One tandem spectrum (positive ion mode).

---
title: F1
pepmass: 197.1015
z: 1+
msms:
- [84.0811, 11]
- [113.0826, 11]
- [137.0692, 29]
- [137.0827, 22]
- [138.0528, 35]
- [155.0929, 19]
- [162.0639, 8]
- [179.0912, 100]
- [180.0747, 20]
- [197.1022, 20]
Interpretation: Formula C6H14N4O2, ion [M+Na]+. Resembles Arginine (N=C(N)NCCCC(N)C(=O)O) but not peak for peak; possibly an isomer. (Organic acids and derivatives > Carboxylic acids and derivatives). RT = 43 s.
Peak formulas, by exact mass: 137.0692: C5H10N2NaO+ (loss of CH4N2O) | 138.0528: C5H9NNaO2+ (loss of CH5N3) | 179.0912: C6H12N4NaO+ (loss of H2O) | 180.0747: C6H11N3NaO2+ (loss of NH3) | 197.1022: C6H14N4NaO2+ precursor

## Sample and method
Organism: Roseburia inulinivorans
Mass spectrometer: Q Exactive
Time: 48 h
Medium: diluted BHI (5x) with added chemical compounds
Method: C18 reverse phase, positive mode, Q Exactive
Setting: anaerobic culture
Extract: methanol-water (1:1)
Title: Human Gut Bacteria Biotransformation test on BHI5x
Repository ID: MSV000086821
